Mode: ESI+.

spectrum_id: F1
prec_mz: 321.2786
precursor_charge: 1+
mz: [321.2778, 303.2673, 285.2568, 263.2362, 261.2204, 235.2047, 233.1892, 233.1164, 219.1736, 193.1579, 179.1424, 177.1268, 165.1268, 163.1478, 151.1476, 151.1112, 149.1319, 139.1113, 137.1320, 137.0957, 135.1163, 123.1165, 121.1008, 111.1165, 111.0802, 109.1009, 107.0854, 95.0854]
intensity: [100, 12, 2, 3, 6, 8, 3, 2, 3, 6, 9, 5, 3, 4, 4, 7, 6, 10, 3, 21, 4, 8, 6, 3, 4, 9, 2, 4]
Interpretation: C21H37O2+; most likely C21H36O2 as [M+H]+. No structure assigned. RT = 16.9 min.
Annotated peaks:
  m/z 95.0854 C7H11+
  m/z 107.0854 C8H11+
  m/z 109.1009 C8H13+
  m/z 111.0802 C7H11O+
  m/z 111.1165 C8H15+
  m/z 121.1008 C9H13+
  m/z 123.1165 C9H15+
  m/z 135.1163 C10H15+
  m/z 137.0957 C9H13O+
  m/z 137.1320 C10H17+
  m/z 139.1113 C9H15O+
  m/z 149.1319 C11H17+
  m/z 151.1112 C10H15O+
  m/z 151.1476 C11H19+
  m/z 163.1478 C12H19+
  m/z 165.1268 C11H17O+
  m/z 177.1268 C12H17O+
  m/z 179.1424 C12H19O+
  m/z 193.1579 C13H21O+
  m/z 219.1736 C15H23O+
  m/z 233.1892 C16H25O+ (C5H12O lost)
  m/z 235.2047 C16H27O+ (C5H10O lost)
  m/z 261.2204 C18H29O+ (C3H8O lost)
  m/z 263.2362 C18H31O+ (C3H6O lost)
  m/z 285.2568 C21H33+ (2 H2O lost)
  m/z 303.2673 C21H35O+ (H2O lost)
  m/z 321.2778 C21H37O2+ (precursor)

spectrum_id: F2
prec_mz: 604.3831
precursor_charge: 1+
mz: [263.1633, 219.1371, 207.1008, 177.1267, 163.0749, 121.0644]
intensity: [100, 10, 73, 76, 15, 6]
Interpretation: Cc1cc(CCC(=O)OCCOCCOCCOC(=O)CCc2cc(C)c(O)c(C(C)(C)C)c2)cc(C(C)(C)C)c1O or a close isomer (C34H50O8, [M+NH4]+). Likely class: Benzene and substituted derivatives. RT = 16.9 min.
Structure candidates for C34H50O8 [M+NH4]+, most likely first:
  Cc1cc(CCC(=O)OCCOCCOCCOC(=O)CCc2cc(C)c(O)c(C(C)(C)C)c2)cc(C(C)(C)C)c1O 41%
  other 59%
Annotated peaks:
  m/z 121.0644 C8H9O+
  m/z 163.0749 C10H11O2+
  m/z 177.1267 C12H17O+
  m/z 207.1008 C12H15O3+
  m/z 219.1371 C14H19O2+
  m/z 263.1633 C16H23O3+

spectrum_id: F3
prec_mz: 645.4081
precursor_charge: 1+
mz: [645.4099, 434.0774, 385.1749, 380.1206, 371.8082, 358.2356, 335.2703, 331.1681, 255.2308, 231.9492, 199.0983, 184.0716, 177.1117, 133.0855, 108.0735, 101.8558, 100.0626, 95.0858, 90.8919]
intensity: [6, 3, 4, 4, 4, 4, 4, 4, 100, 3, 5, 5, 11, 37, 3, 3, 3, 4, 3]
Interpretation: The ion is C36H57N2O8+. Another ion of the same compound would help confirm this. RT = 16.9 min.
Annotated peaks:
  m/z 255.2308 C16H31O2+
  m/z 331.1681 C23H23O2+
  m/z 385.1749 C21H25N2O5+
  m/z 645.4099 C36H57N2O8+ (precursor)

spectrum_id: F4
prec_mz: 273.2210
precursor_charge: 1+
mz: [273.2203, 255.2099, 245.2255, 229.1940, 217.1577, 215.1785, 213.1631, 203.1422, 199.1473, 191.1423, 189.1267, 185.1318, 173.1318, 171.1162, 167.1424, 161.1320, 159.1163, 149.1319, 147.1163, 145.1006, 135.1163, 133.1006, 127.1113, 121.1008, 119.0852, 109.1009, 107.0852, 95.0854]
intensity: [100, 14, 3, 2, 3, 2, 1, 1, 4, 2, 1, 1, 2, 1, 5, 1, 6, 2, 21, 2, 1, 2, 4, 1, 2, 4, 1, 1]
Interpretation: The ion is C19H29O+. RT = 19.4 min.
Annotated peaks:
  m/z 95.0854 C7H11+
  m/z 107.0852 C8H11+
  m/z 109.1009 C8H13+
  m/z 119.0852 C9H11+
  m/z 121.1008 C9H13+
  m/z 127.1113 C8H15O+
  m/z 133.1006 C10H13+
  m/z 135.1163 C10H15+
  m/z 145.1006 C11H13+
  m/z 147.1163 C11H15+
  m/z 149.1319 C11H17+
  m/z 159.1163 C12H15+
  m/z 161.1320 C12H17+
  m/z 167.1424 C11H19O+
  m/z 171.1162 C13H15+
  m/z 173.1318 C13H17+
  m/z 185.1318 C14H17+ (C5H12O lost)
  m/z 189.1267 C13H17O+ (C6H12 lost)
  m/z 191.1423 C13H19O+ (C6H10 lost)
  m/z 199.1473 C15H19+ (C4H10O lost)
  m/z 203.1422 C14H19O+ (C5H10 lost)
  m/z 213.1631 C16H21+ (C3H8O lost)
  m/z 215.1785 C16H23+ (C3H6O lost)
  m/z 217.1577 C15H21O+ (C4H8 lost)
  m/z 229.1940 C17H25+ (C2H4O lost)
  m/z 245.2255 C18H29+ (CO lost)
  m/z 255.2099 C19H27+ (H2O lost)
  m/z 273.2203 C19H29O+ (precursor)

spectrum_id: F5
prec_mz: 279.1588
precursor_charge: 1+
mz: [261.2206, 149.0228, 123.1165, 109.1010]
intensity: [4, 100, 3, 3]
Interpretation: Putatively Dibutyl phthalate (C16H22O4, [M+H]+): C(C)CCOC(=O)c1ccccc1C(=O)OCCCC Isomers are not excluded. Compound class: Benzenoids / Benzene and substituted derivatives. RT = 20.1 min.
Annotated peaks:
  m/z 109.1010 C8H13+
  m/z 123.1165 C9H15+
  m/z 149.0228 C8H5O3+

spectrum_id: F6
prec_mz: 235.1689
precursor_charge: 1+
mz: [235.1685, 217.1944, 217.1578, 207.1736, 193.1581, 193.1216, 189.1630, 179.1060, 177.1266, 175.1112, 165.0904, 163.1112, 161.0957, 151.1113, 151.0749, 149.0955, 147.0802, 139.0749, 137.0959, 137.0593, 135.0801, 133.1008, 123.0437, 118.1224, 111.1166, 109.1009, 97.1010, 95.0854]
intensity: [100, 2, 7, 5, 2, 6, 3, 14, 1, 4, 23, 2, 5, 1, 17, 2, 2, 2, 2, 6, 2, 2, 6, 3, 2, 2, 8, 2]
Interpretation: The ion is C15H23O2+. RT = 20.3 min.
Annotated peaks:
  m/z 95.0854 C7H11+
  m/z 97.1010 C7H13+
  m/z 109.1009 C8H13+
  m/z 111.1166 C8H15+
  m/z 123.0437 C7H7O2+
  m/z 133.1008 C10H13+
  m/z 135.0801 C9H11O+
  m/z 137.0593 C8H9O2+ (C7H14 lost)
  m/z 137.0959 C9H13O+ (C6H10O lost)
  m/z 139.0749 C8H11O2+ (C7H12 lost)
  m/z 147.0802 C10H11O+ (C5H12O lost)
  m/z 149.0955 C10H13O+ (C5H10O lost)
  m/z 151.0749 C9H11O2+ (C6H12 lost)
  m/z 151.1113 C10H15O+ (C5H8O lost)
  m/z 161.0957 C11H13O+ (C4H10O lost)
  m/z 163.1112 C11H15O+ (C4H8O lost)
  m/z 165.0904 C10H13O2+ (C5H10 lost)
  m/z 175.1112 C12H15O+ (C3H8O lost)
  m/z 177.1266 C12H17O+ (C3H6O lost)
  m/z 179.1060 C11H15O2+ (C4H8 lost)
  m/z 189.1630 C14H21+ (CH2O2 lost)
  m/z 193.1216 C12H17O2+ (C3H6 lost)
  m/z 193.1581 C13H21O+ (C2H2O lost)
  m/z 207.1736 C14H23O+ (CO lost)
  m/z 217.1578 C15H21O+ (H2O lost)
  m/z 235.1685 C15H23O2+ (precursor)

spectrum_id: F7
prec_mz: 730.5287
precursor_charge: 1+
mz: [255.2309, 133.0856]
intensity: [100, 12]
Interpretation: C36H76NO13+; most likely C36H72O13 as [M+NH4]+. No structure assigned. Likely class: Fatty Acyls. RT = 20.3 min.
Structure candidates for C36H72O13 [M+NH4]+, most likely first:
  CCCCCCCCCCCCCC(=O)OCCOCCOCCOCCOCCOCCOCCOCCOCCOCCOCCO 51%
  other 49%
Annotated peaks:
  m/z 133.0856 C6H13O3+
  m/z 255.2309 C16H31O2+

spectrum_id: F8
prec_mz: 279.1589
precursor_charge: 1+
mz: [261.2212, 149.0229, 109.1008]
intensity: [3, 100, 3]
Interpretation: C16H22O4, [M+H]+: Dibutyl phthalate or an isomer (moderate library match). C(=O)(OCCCC)c1ccccc1C(=O)OCCCC. (Benzenoids / Benzene and substituted derivatives). RT = 21.2 min.
Annotated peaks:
  m/z 109.1008 C8H13+
  m/z 149.0229 C8H5O3+

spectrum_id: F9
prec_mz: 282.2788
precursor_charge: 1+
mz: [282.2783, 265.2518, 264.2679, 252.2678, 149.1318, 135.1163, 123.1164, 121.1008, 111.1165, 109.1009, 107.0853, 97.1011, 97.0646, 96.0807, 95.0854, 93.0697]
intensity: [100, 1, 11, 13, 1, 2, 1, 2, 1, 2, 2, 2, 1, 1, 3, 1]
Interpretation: SPB 18:1;O2, C18H37NO2, [M+H-H2O]+ (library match). Belongs to sphingoid base. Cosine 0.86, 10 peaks. RT = 21.8 min.
Annotated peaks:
  m/z 93.0697 C7H9+
  m/z 95.0854 C7H11+
  m/z 97.1011 C7H13+
  m/z 107.0853 C8H11+
  m/z 109.1009 C8H13+
  m/z 121.1008 C9H13+
  m/z 135.1163 C10H15+
  m/z 252.2678 C17H34N+ (CH2O lost)
  m/z 264.2679 C18H34N+ (H2O lost)
  m/z 282.2783 C18H36NO+ (precursor)

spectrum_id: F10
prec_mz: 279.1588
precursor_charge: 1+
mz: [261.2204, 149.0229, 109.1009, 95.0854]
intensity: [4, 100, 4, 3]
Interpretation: [M+H]+, C16H22O4, CCCCOC(=O)c1ccccc1C(=O)OCCCC, Dibutyl phthalate [level 2] No standard was run, so an isomer is possible. Class: Benzenoids > Benzene and substituted derivatives. RT = 22.3 min.
Annotated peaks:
  m/z 95.0854 C7H11+
  m/z 109.1009 C8H13+
  m/z 149.0229 C8H5O3+

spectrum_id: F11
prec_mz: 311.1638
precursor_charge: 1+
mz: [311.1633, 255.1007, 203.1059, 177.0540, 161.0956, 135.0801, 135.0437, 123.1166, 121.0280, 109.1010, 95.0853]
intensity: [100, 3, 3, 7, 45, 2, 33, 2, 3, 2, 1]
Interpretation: C20H22O3, seen as [M+H]+. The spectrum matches Avobenzone, COc1ccc(C(=O)CC(=O)c2ccc(C(C)(C)C)cc2)cc1 (MSI level 2). (Linear 1,3-diarylpropanoids). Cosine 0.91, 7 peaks. RT = 22.5 min.
Annotated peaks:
  m/z 95.0853 C7H11+
  m/z 109.1010 C8H13+
  m/z 123.1166 C9H15+
  m/z 135.0437 C8H7O2+ methylenedioxybenzyl or methoxybenzoyl
  m/z 161.0956 C11H13O+
  m/z 177.0540 C10H9O3+
  m/z 203.1059 C13H15O2+
  m/z 255.1007 C16H15O3+ (C4H8 lost)
  m/z 311.1633 C20H23O3+ (precursor)

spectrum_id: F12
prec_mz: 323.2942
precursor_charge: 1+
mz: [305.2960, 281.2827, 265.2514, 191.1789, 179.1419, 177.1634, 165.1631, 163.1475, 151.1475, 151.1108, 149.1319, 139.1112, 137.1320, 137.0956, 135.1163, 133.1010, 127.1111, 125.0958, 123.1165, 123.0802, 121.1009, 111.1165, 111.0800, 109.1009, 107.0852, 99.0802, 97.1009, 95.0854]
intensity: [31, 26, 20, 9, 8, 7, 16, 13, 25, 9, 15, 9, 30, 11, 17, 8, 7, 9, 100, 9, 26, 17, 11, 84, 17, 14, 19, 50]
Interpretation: The ion is C21H39O2+. RT = 22.5 min.
Annotated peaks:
  m/z 95.0854 C7H11+
  m/z 97.1009 C7H13+
  m/z 99.0802 C6H11O+
  m/z 107.0852 C8H11+
  m/z 109.1009 C8H13+
  m/z 111.0800 C7H11O+
  m/z 111.1165 C8H15+
  m/z 121.1009 C9H13+
  m/z 123.0802 C8H11O+
  m/z 123.1165 C9H15+
  m/z 125.0958 C8H13O+
  m/z 127.1111 C8H15O+
  m/z 133.1010 C10H13+
  m/z 135.1163 C10H15+
  m/z 137.0956 C9H13O+
  m/z 137.1320 C10H17+
  m/z 139.1112 C9H15O+
  m/z 149.1319 C11H17+
  m/z 151.1108 C10H15O+
  m/z 151.1475 C11H19+
  m/z 163.1475 C12H19+
  m/z 165.1631 C12H21+
  m/z 177.1634 C13H21+
  m/z 179.1419 C12H19O+
  m/z 191.1789 C14H23+
  m/z 265.2514 C18H33O+ (C3H6O lost)
  m/z 281.2827 C19H37O+ (C2H2O lost)

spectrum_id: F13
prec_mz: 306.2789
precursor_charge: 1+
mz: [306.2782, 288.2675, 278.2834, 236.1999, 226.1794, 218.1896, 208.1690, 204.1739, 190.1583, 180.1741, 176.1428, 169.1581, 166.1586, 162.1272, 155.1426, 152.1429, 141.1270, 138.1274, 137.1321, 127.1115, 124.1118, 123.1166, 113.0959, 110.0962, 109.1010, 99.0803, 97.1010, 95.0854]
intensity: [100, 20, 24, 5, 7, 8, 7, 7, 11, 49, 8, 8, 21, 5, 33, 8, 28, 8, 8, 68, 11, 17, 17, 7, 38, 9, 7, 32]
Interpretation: The ion is C20H36NO+. RT = 22.7 min.
Annotated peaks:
  m/z 95.0854 C7H11+
  m/z 97.1010 C7H13+
  m/z 99.0803 C6H11O+
  m/z 109.1010 C8H13+
  m/z 110.0962 C7H12N+
  m/z 113.0959 C7H13O+
  m/z 123.1166 C9H15+
  m/z 124.1118 C8H14N+
  m/z 127.1115 C8H15O+
  m/z 137.1321 C10H17+
  m/z 138.1274 C9H16N+
  m/z 141.1270 C9H17O+
  m/z 152.1429 C10H18N+
  m/z 155.1426 C10H19O+
  m/z 162.1272 C11H16N+
  m/z 166.1586 C11H20N+
  m/z 169.1581 C11H21O+
  m/z 176.1428 C12H18N+
  m/z 180.1741 C12H22N+
  m/z 190.1583 C13H20N+
  m/z 204.1739 C14H22N+
  m/z 208.1690 C13H22NO+ (C7H14 lost)
  m/z 218.1896 C15H24N+ (C5H12O lost)
  m/z 236.1999 C15H26NO+ (C5H10 lost)
  m/z 278.2834 C19H36N+ (CO lost)
  m/z 288.2675 C20H34N+ (H2O lost)
  m/z 306.2782 C20H36NO+ (precursor)

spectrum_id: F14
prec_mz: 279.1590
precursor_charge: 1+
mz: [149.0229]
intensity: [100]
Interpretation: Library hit: Dibutyl phthalate; C16H22O4; [M+H]+; CCCCOC(=O)c1ccccc1C(=O)OCCCC. No standard was run, so an isomer is possible. (Benzene and substituted derivatives). RT = 23.5 min.
Annotated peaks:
  m/z 149.0229 C8H5O3+

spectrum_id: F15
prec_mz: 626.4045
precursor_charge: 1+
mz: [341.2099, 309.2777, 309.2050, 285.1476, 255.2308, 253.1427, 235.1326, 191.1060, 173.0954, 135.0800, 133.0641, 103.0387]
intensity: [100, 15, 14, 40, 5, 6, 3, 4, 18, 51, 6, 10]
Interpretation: C37H56NO7+; most likely C37H52O7 as [M+NH4]+. No structure assigned. Likely class: Benzene and substituted derivatives. RT = 23.5 min.
Annotated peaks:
  m/z 103.0387 C4H7O3+
  m/z 133.0641 C9H9O+
  m/z 135.0800 C9H11O+
  m/z 173.0954 C12H13O+
  m/z 253.1427 C14H21O4+
  m/z 255.2308 C16H31O2+
  m/z 285.1476 C18H21O3+
  m/z 309.2050 C18H29O4+
  m/z 309.2777 C20H37O2+
  m/z 341.2099 C22H29O3+

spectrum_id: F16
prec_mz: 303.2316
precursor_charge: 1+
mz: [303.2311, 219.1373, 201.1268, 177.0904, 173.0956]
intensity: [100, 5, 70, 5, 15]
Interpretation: The ion is C20H31O2+. RT = 23.8 min.
Annotated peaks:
  m/z 173.0956 C12H13O+
  m/z 177.0904 C11H13O2+
  m/z 201.1268 C14H17O+
  m/z 219.1373 C14H19O2+ (C6H12 lost)
  m/z 303.2311 C20H31O2+ (precursor)

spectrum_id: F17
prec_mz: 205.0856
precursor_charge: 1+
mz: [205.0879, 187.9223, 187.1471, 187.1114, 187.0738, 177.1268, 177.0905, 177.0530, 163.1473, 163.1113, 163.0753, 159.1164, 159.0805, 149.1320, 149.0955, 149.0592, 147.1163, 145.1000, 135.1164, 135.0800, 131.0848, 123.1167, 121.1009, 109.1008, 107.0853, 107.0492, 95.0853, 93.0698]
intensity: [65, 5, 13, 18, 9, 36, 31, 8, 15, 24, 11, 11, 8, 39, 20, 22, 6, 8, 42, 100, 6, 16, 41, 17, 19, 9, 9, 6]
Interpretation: The ion is C12H13O3+. RT = 24.3 min.
Annotated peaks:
  m/z 93.0698 C7H9+
  m/z 107.0492 C7H7O+ (C5H6O2 lost)
  m/z 107.0853 C8H11+ (C4H2O3 lost)
  m/z 121.1009 C9H13+ (C3O3 lost)
  m/z 131.0848 C10H11+ (C2H2O3 lost)
  m/z 135.0800 C9H11O+ (C3H2O2 lost)
  m/z 149.0592 C9H9O2+ (C3H4O lost)
  m/z 149.0955 C10H13O+ (C2O2 lost)
  m/z 159.0805 C11H11O+ (CH2O2 lost)
  m/z 163.0753 C10H11O2+ (C2H2O lost)
  m/z 177.0530 C10H9O3+ (C2H4 lost)
  m/z 177.0905 C11H13O2+ (CO lost)
  m/z 187.0738 C12H11O2+ (H2O lost)

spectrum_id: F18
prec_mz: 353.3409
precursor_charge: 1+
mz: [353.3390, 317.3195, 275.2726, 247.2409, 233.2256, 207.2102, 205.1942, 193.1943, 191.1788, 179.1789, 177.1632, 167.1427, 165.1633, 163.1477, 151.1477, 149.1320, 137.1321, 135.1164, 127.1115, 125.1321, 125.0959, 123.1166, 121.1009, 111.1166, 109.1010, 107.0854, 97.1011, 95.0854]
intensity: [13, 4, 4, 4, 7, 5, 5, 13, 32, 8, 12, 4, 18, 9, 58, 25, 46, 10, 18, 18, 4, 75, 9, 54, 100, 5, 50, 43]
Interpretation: C23H45O2+; most likely C23H44O2 as [M+H]+. No structure assigned. RT = 25.0 min.
Annotated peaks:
  m/z 95.0854 C7H11+
  m/z 97.1011 C7H13+
  m/z 107.0854 C8H11+
  m/z 109.1010 C8H13+
  m/z 111.1166 C8H15+
  m/z 121.1009 C9H13+
  m/z 123.1166 C9H15+
  m/z 125.0959 C8H13O+
  m/z 125.1321 C9H17+
  m/z 127.1115 C8H15O+
  m/z 135.1164 C10H15+
  m/z 137.1321 C10H17+
  m/z 149.1320 C11H17+
  m/z 151.1477 C11H19+
  m/z 163.1477 C12H19+
  m/z 165.1633 C12H21+
  m/z 167.1427 C11H19O+
  m/z 177.1632 C13H21+
  m/z 179.1789 C13H23+
  m/z 191.1788 C14H23+
  m/z 193.1943 C14H25+
  m/z 207.2102 C15H27+
  m/z 275.2726 C20H35+ (C3H10O2 lost)
  m/z 317.3195 C23H41+ (2 H2O lost)
  m/z 353.3390 C23H45O2+ (precursor)

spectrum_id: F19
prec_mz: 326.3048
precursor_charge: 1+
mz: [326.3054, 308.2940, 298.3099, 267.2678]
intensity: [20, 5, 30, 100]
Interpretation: C20H40NO2+; most likely C20H39NO2 as [M+H]+. No structure assigned. RT = 25.5 min.
Structure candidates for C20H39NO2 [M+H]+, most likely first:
  N-(2-oxoethyl)octadecanamide, CCCCCCCCCCCCCCCCCC(=O)NCC=O 13%
  other 87%
Annotated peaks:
  m/z 267.2678 C18H35O+ (C2H5NO lost)
  m/z 298.3099 C19H40NO+ (CO lost)
  m/z 308.2940 C20H38NO+ (H2O lost)
  m/z 326.3054 C20H40NO2+ (precursor)

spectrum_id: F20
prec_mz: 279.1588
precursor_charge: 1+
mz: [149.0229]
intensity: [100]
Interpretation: Putatively Dibutyl phthalate (C16H22O4, [M+H]+): CCCCOC(=O)c1ccccc1C(=O)OCCCC No standard was run, so an isomer is possible. RT = 25.7 min.
Annotated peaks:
  m/z 149.0229 C8H5O3+

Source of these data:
Sample origin: Homo sapiens
MS platform: LTQ Orbitrap Velos
Treatment: mock infection (control)
Method: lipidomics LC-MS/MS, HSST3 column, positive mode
Time: 0 h
Material: primary lung fibroblasts
Dataset: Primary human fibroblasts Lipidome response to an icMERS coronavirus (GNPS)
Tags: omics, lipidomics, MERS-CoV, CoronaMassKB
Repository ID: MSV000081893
